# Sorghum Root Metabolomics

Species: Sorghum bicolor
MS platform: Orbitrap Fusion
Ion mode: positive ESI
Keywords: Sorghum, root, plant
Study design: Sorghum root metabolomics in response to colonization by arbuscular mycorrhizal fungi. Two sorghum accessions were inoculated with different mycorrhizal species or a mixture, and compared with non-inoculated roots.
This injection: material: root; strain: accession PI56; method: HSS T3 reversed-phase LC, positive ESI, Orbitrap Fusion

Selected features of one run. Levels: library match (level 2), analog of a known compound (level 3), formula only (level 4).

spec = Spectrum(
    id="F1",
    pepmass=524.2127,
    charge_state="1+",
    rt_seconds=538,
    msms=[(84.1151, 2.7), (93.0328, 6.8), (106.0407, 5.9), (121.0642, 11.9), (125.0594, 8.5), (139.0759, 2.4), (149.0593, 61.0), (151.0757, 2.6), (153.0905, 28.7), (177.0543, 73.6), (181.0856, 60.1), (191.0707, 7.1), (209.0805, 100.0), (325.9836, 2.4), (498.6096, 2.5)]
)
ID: Ion C25H34NO11+, likely [M+NH4]+ of C25H30O11; structure open. (p = 0.91).
Peaks: 93.0328 C6H5O+; 121.0642 C8H9O+; 125.0594 C7H9O2+; 149.0593 C9H9O2+; 153.0905 C9H13O2+; 177.0543 C10H9O3+; 181.0856 C10H13O3+; 209.0805 C11H13O4+

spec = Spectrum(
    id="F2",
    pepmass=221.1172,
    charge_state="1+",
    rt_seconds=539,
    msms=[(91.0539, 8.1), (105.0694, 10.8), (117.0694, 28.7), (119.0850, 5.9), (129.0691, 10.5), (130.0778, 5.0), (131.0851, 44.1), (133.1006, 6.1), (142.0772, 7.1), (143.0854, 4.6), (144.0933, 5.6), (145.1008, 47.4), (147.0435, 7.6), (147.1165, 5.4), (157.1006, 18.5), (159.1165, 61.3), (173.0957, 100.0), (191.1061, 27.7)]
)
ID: Ion C13H17O3+, likely [M+H]+ of C13H16O3; structure open. (p = 0.97).
Peaks: 91.0539 C7H7+; 105.0694 C8H9+; 117.0694 C9H9+; 119.0850 C9H11+; 129.0691 C10H9+ (loss of C3H8O3); 131.0851 C10H11+ (loss of C3H6O3); 133.1006 C10H13+ (loss of C3H4O3); 143.0854 C11H11+ (loss of C2H6O3); 145.1008 C11H13+ (loss of C2H4O3); 147.0435 C9H7O2+ (loss of C4H10O); 147.1165 C11H15+ (loss of C2H2O3); 157.1006 C12H13+ (loss of CH2O2 + H2O); 159.1165 C12H15+ (loss of CH2O3); 173.0957 C12H13O+ (loss of CH4O2); 191.1061 C12H15O2+ (loss of CH2O)

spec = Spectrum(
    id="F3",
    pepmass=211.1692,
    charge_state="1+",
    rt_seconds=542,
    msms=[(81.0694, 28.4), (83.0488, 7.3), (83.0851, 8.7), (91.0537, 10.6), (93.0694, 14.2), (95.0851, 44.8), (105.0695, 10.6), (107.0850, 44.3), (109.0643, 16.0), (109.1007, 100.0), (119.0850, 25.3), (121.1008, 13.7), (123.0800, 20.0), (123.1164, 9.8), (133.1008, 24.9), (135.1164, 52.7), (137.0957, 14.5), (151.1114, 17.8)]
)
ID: Composition C13H23O2+; not identified further. (p = 1.00).
Peaks: 81.0694 C6H9+; 83.0488 C5H7O+; 83.0851 C6H11+; 91.0537 C7H7+; 93.0694 C7H9+; 95.0851 C7H11+; 105.0695 C8H9+; 107.0850 C8H11+; 109.0643 C7H9O+; 109.1007 C8H13+; 121.1008 C9H13+ (loss of C4H10O2); 123.0800 C8H11O+ (loss of C5H12O); 123.1164 C9H15+ (loss of C4H8O2); 133.1008 C10H13+ (loss of C3H10O2); 135.1164 C10H15+ (loss of C3H8O2); 137.0957 C9H13O+ (loss of C4H10O); 151.1114 C10H15O+ (loss of C3H8O)

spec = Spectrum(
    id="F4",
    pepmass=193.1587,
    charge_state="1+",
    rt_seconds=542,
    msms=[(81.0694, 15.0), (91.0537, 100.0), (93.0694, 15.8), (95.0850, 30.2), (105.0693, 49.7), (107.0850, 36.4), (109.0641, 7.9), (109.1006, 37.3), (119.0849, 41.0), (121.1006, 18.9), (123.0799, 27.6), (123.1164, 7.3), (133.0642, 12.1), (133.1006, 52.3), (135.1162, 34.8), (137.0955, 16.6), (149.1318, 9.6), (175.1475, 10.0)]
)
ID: Composition C13H21O+; not identified further. (p = 1.00).
Peaks: 81.0694 C6H9+; 91.0537 C7H7+; 93.0694 C7H9+; 95.0850 C7H11+ (loss of C6H10O); 105.0693 C8H9+ (loss of C5H12O); 107.0850 C8H11+ (loss of C5H10O); 109.0641 C7H9O+ (loss of C6H12); 109.1006 C8H13+ (loss of C5H8O); 119.0849 C9H11+ (loss of C4H10O); 121.1006 C9H13+ (loss of C4H8O); 123.0799 C8H11O+ (loss of C5H10); 123.1164 C9H15+ (loss of C4H6O); 133.1006 C10H13+ (loss of C3H8O); 135.1162 C10H15+ (loss of C3H6O); 137.0955 C9H13O+ (loss of C4H8); 149.1318 C11H17+ (loss of C2H4O); 175.1475 C13H19+ (loss of H2O)

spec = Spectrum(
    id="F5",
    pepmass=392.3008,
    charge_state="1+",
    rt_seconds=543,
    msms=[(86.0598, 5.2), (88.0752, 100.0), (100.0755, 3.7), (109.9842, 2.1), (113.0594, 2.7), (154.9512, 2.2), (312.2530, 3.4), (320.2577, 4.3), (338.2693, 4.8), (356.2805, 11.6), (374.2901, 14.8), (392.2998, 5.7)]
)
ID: Ion C20H42NO6+, likely [M+H]+ of C20H41NO6; structure open. (p = 0.90).
Peaks: 86.0598 C4H8NO+; 88.0752 C4H10NO+; 320.2577 C20H34NO2+ (loss of H8O4); 392.2998 precursor

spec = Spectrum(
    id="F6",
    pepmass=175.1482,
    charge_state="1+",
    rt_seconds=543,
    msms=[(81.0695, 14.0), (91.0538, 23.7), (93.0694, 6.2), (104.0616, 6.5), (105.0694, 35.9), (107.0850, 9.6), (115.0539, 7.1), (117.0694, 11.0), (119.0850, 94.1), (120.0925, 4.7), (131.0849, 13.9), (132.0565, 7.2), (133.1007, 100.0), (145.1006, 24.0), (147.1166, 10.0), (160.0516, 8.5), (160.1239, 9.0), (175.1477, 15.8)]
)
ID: Composition C13H19+; not identified further. (p = 1.00).
Peaks: 81.0695 C6H9+ (loss of C7H10); 91.0538 C7H7+ (loss of C6H12); 93.0694 C7H9+ (loss of C6H10); 105.0694 C8H9+ (loss of C5H10); 107.0850 C8H11+ (loss of C5H8); 117.0694 C9H9+ (loss of C4H10); 119.0850 C9H11+ (loss of C4H8); 131.0849 C10H11+ (loss of C3H8); 133.1007 C10H13+ (loss of C3H6); 145.1006 C11H13+ (loss of C2H6); 147.1166 C11H15+ (loss of C2H4); 175.1477 precursor

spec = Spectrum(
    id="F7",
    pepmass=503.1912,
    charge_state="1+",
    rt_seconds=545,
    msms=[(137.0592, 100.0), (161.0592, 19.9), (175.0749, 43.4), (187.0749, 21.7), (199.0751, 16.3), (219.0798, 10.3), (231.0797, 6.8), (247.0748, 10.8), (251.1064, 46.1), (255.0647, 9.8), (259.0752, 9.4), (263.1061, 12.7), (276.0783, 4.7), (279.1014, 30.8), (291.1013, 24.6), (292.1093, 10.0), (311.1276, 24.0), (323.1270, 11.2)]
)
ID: Neutral formula C26H32O11 ([M+H-H2O]+); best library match Dehydrodiconiferyl alcohol 4-O-beta-D-glucopyranoside, SMILES COc1cc(C2Oc3c(OC)cc(C=CCO)cc3C2CO)ccc1OC1OC(CO)C(O)C(O)C1O. No standard was run, so an isomer is possible. Compound class: 2-arylbenzofuran flavonoids.
Peaks: 137.0592 C8H9O2+; 161.0592 C10H9O2+; 175.0749 C11H11O2+; 187.0749 C12H11O2+; 199.0751 C13H11O2+; 219.0798 C16H11O+; 231.0797 C17H11O+; 247.0748 C17H11O2+; 251.1064 C17H15O2+; 259.0752 C18H11O2+; 263.1061 C18H15O2+; 279.1014 C18H15O3+; 291.1013 C19H15O3+; 311.1276 C19H19O4+; 323.1270 C20H19O4+

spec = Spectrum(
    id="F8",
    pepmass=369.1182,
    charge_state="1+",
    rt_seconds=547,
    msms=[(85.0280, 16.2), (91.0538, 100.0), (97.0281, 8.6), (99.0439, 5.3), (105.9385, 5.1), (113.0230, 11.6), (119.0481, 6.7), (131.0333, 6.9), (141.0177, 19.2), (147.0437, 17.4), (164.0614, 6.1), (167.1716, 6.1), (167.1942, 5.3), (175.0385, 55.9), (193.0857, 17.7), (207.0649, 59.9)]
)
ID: Composition C17H21O9+; not identified further. Likely class: Organooxygen compounds. (p = 0.96).
Peaks: 85.0280 C4H5O2+; 91.0538 C7H7+; 97.0281 C5H5O2+; 99.0439 C5H7O2+; 113.0230 C5H5O3+; 119.0481 C8H7O+; 131.0333 C5H7O4+; 141.0177 C6H5O4+; 147.0437 C9H7O2+; 175.0385 C10H7O3+; 193.0857 C11H13O3+; 207.0649 C11H11O4+

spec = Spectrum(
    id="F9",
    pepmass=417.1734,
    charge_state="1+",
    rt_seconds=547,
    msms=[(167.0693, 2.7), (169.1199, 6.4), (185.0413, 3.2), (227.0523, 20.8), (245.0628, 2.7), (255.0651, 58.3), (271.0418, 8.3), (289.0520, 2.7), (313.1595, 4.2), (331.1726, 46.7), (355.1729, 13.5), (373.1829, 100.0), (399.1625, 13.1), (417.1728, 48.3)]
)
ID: Ion C17H30NaO10+, likely [M+Na]+ of C17H30O10; structure open. Likely class: Fatty Acyls. (p = 0.96).
Peaks: 169.1199 C8H18NaO2+; 227.0523 C8H12NaO6+; 271.0418 C9H12NaO8+; 331.1726 C14H28NaO7+ (loss of C3H2O3); 373.1829 C16H30NaO8+ (loss of CO2); 417.1728 precursor

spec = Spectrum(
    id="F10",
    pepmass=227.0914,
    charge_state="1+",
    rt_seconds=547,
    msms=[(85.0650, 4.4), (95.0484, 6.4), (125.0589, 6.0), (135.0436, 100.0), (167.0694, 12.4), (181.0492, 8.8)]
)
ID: Ion C11H15O5+, likely [M+H]+ of C11H14O5; structure open. (p = 0.96).
Peaks: 85.0650 C5H9O+; 95.0484 C6H7O+; 125.0589 C7H9O2+; 135.0436 C8H7O2+ (loss of C3H8O3); 167.0694 C9H11O3+ (loss of C2H4O2); 181.0492 C9H9O4+ (loss of C2H6O)

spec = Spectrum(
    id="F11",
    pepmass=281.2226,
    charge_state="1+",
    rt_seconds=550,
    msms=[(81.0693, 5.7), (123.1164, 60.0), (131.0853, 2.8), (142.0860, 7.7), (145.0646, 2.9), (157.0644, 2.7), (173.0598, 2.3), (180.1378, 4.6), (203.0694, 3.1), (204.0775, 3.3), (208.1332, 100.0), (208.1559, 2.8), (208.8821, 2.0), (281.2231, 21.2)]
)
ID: Ion C16H29N2O2+, likely [M+H]+ of C16H28N2O2; structure open. (p = 0.96).
Candidates for C16H28N2O2 [M+H]+, with the chance of each: CC(C)C1CC(=O)N(C2CC(C)(C)NC(C)(C)C2)C1=O (23%); CCCC1CC(=O)N(C2CC(C)(C)NC(C)(C)C2)C1=O (8%); other (69%)
Peaks: 81.0693 C6H9+; 123.1164 C9H15+; 142.0860 C7H12NO2+; 180.1378 C11H18NO+; 208.1332 C12H18NO2+ (loss of C4H11N); 281.2231 precursor

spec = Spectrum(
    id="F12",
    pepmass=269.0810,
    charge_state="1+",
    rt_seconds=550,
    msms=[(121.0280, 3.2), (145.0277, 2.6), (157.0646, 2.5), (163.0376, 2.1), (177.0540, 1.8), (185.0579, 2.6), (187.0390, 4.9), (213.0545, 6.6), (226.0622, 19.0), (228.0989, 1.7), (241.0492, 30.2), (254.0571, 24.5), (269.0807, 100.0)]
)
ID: Ion C16H13O4+, likely [M+H]+ of C16H12O4; structure open. (p = 0.80).
Peaks: 121.0280 C7H5O2+; 145.0277 C9H5O2+; 157.0646 C11H9O+; 163.0376 C9H7O3+; 177.0540 C10H9O3+ (loss of C6H4O); 187.0390 C11H7O3+ (loss of C5H6O); 213.0545 C13H9O3+ (loss of C3H4O); 226.0622 C14H10O3+•; 241.0492 C14H9O4+ (loss of C2H4); 254.0571 C15H10O4+•; 269.0807 precursor
